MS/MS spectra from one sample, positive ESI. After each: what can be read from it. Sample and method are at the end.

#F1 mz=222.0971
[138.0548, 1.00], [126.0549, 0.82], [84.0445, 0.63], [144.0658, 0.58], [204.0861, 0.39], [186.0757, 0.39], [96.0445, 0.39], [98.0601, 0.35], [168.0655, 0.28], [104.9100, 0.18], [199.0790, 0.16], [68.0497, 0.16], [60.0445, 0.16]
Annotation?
[M+H]+ of N-acetylglucosamine (C8H15NO6); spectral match. CC(O)=NC1C(O)OC(CO)C(O)C1O Alternative with the same formula: N-Acetyl-D-Mannosamine (CC(=O)NC(C=O)C(O)C(O)C(O)CO). (Organic oxygen compounds / Organooxygen compounds). tR 7.3 min. CE 57.
Peak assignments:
60.0445 = C2H6NO+
68.0497 = C4H6N+
84.0445 = C4H6NO+
96.0445 = C5H6NO+
98.0601 = C5H8NO+
126.0549 = C6H8NO2+ loss of C2H8O4
138.0548 = C7H8NO2+ loss of CH8O4
144.0658 = C6H10NO3+ loss of C2H6O3
168.0655 = C8H10NO3+ loss of 3 H2O
186.0757 = C8H12NO4+ loss of 2 H2O
204.0861 = C8H14NO5+ loss of H2O

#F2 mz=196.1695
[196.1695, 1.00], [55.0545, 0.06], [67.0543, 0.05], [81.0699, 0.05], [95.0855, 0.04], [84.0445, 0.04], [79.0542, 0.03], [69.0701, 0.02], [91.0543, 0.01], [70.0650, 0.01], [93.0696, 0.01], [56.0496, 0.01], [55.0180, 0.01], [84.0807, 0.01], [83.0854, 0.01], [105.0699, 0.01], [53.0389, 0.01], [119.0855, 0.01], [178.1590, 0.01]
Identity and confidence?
C12H22NO+; most likely C12H21NO as [M+H]+. No structure assigned. Estimated probability 0.75. tR 7.3 min. CE 57.
Ranked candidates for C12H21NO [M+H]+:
5-[(E)-oct-1-enyl]pyrrolidin-2-one, CCCCCCC=CC1CCC(=O)N1 17%
none of these 83%
Peak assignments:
53.0389 = C4H5+
55.0180 = C3H3O+
55.0545 = C4H7+
56.0496 = C3H6N+
67.0543 = C5H7+
69.0701 = C5H9+
70.0650 = C4H8N+
79.0542 = C6H7+
81.0699 = C6H9+
83.0854 = C6H11+
84.0445 = C4H6NO+
84.0807 = C5H10N+
91.0543 = C7H7+
93.0696 = C7H9+
95.0855 = C7H11+
105.0699 = C8H9+ loss of C4H13NO
119.0855 = C9H11+ loss of C3H11NO
178.1590 = C12H20N+ loss of H2O
196.1695 = precursor

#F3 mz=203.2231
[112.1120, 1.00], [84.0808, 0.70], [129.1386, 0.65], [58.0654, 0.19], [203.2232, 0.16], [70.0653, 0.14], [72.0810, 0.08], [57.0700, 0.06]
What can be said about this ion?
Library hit: Spermine; C10H26N4; [M+H]+; NCCCNCCCCNCCCN. Class: Organonitrogen compounds. tR 7.3 min. CE 57.
Peak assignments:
58.0654 = C3H8N+
70.0653 = C4H8N+
72.0810 = C4H10N+
84.0808 = C5H10N+
129.1386 = C7H17N2+ from *CCCCNCCCN
203.2232 = precursor

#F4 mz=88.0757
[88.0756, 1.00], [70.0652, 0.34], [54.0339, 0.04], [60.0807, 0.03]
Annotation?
C4H10NO+; most likely C4H9NO as [M+H]+. No structure assigned. Estimated probability 0.96. tR 7.3 min. CE 57.
Ranked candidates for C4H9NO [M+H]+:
Isobutyramide, CC(C)C(N)=O 8%
2-(1-Aziridinyl)ethanol, OCCN1CC1 5%
pyrrolidin-3-ol, OC1CCNC1 3%
none of these 84%
Peak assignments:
54.0339 = C3H4N+ loss of CH6O
60.0807 = C3H10N+ loss of CO
70.0652 = C4H8N+ loss of H2O
88.0756 = precursor

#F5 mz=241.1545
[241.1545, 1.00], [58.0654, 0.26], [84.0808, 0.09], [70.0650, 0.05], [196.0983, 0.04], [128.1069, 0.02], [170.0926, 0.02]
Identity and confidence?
The ion is C12H21N2O3+. Class: Carboxylic acids and derivatives. Estimated probability 1.00. tR 7.3 min. CE 57.
Ranked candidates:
N,N-dimethyl-prolyl-proline, C[N+]1(C)CCCC1C(=O)N1CCCC1C(=O)O as [M]+ 30%
CN(C)CCC=CC(=O)N1CCCC1C(=O)O as [M+H]+ (in silico) 3%
none of these 67%
Peak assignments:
58.0654 = C3H8N+
70.0650 = C4H8N+
84.0808 = C5H10N+
128.1069 = C7H14NO+
241.1545 = precursor

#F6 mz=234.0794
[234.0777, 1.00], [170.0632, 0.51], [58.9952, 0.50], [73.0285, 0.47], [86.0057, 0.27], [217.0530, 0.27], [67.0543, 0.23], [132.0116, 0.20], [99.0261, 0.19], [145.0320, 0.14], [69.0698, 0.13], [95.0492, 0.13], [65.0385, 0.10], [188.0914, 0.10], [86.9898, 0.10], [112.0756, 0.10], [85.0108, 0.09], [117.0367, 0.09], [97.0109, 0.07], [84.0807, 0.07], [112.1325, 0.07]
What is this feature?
Not annotated. tR 7.3 min. CE 57.

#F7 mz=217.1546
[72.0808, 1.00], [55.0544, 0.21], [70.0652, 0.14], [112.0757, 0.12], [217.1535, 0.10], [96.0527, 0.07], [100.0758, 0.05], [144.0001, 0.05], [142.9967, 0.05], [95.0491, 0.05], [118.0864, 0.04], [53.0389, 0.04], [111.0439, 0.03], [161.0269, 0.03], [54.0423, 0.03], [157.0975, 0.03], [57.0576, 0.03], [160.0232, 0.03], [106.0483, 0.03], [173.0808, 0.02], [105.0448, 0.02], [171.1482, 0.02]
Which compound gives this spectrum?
C10H21N2O3+; most likely C10H20N2O3 as [M+H]+. No structure assigned. Class: Carboxylic acids and derivatives. Estimated probability 0.95. tR 7.3 min. CE 57.
Peak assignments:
55.0544 = C4H7+
70.0652 = C4H8N+
72.0808 = C4H10N+
95.0491 = C6H7O+
100.0758 = C5H10NO+
112.0757 = C6H10NO+
217.1535 = precursor

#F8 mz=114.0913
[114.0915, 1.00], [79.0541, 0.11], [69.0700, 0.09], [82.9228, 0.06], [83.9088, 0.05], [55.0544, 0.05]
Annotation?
The ion is C6H12NO+. Estimated probability 1.00. tR 7.3 min. CE 57.
Peak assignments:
55.0544 = C4H7+ loss of C2H5NO
69.0700 = C5H9+ loss of CH3NO
79.0541 = C6H7+ loss of H2O + NH3
114.0915 = precursor

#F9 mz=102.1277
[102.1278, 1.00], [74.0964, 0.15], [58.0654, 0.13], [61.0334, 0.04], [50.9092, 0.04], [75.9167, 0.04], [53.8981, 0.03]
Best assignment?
C6H16N+; most likely C6H15N as [M+H]+. No structure assigned. Class: Organonitrogen compounds. Estimated probability 0.95. tR 7.3 min. CE 57.
Ranked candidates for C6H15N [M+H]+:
Triethylamine, CCN(CC)CC 46%
hexylamine, CCCCCCN 21%
1,3-Dimethylbutylamine, CC(C)CC(C)N 5%
none of these 28%
Peak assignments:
58.0654 = C3H8N+ loss of C3H8
74.0964 = C4H12N+ loss of C2H4
102.1278 = precursor

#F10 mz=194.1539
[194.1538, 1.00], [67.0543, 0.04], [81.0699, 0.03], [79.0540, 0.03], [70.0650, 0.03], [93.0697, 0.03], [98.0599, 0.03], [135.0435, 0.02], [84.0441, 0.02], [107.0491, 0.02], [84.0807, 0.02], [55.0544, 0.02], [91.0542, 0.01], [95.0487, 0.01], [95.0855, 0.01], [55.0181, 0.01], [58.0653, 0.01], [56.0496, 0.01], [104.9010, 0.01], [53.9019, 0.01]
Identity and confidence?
C12H20NO+; most likely C12H19NO as [M+H]+. No structure assigned. Estimated probability 0.84. tR 7.3 min. CE 57.
Ranked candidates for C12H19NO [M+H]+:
1-azatricyclo[7.3.1.05,13]tridecan-2-one, O=C1CCC2CCCC3CCCN1C32 15%
4-methyl-9-azatricyclo[7.3.0.03,5]dodecan-8-one, CC1C2CCC(=O)N3CCCC3CC12 6%
C=CCC1CCCC(=O)N2CCCC12 5%
none of these 74%
Peak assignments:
55.0181 = C3H3O+
55.0544 = C4H7+
56.0496 = C3H6N+
58.0653 = C3H8N+
67.0543 = C5H7+
70.0650 = C4H8N+
79.0540 = C6H7+
81.0699 = C6H9+
84.0441 = C4H6NO+
84.0807 = C5H10N+
91.0542 = C7H7+
93.0697 = C7H9+
95.0487 = C6H7O+ loss of C6H13N
95.0855 = C7H11+ loss of C5H9NO
98.0599 = C5H8NO+ loss of C7H12
107.0491 = C7H7O+ loss of C5H13N
194.1538 = precursor

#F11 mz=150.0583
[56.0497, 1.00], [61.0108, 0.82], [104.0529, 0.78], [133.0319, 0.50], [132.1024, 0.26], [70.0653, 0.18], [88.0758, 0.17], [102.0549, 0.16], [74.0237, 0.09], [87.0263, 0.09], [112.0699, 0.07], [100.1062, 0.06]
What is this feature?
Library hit: Methionine; C5H11NO2S; [M+H]+; CSCCC(N)C(=O)O. (Organic acids and derivatives > Carboxylic acids and derivatives). tR 7.3 min. CE 57.
Peak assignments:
56.0497 = C3H6N+ loss of C2H6O2S
61.0108 = C2H5S+ loss of C3H7NO2
70.0653 = C4H8N+ loss of CH4O2S
87.0263 = C4H7S+ loss of CH5NO2
102.0549 = C4H8NO2+ loss of CH4S
104.0529 = C4H10NS+ loss of CH2O2
133.0319 = C5H9O2S+ loss of NH3

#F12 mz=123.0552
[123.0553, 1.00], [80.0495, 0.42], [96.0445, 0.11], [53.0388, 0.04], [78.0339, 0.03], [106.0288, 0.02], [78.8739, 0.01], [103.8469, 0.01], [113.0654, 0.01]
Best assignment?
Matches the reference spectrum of Nicotinamide. Formula C6H6N2O, ion [M+H]+, structure N=C(O)c1cccnc1. (Organoheterocyclic compounds / Pyridines and derivatives). tR 7.3 min. CE 57.
Peak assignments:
53.0388 = C4H5+ loss of C2H2N2O
78.0339 = C5H4N+ loss of CH3NO
80.0495 = C5H6N+ loss of HNCO
96.0445 = C5H6NO+ loss of HCN
106.0288 = C6H4NO+ loss of NH3
123.0553 = precursor

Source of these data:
Sample origin: Homo sapiens; Rickettsia parkeri
MS platform: Thermo Q Exactive HF hybrid Orbitrap
Treatment: Rickettsia parkeri infection
Material: A549 cells
Strain: A549
Time: 4 days
Run details: genotype: Rickettsia parkeri & human
Data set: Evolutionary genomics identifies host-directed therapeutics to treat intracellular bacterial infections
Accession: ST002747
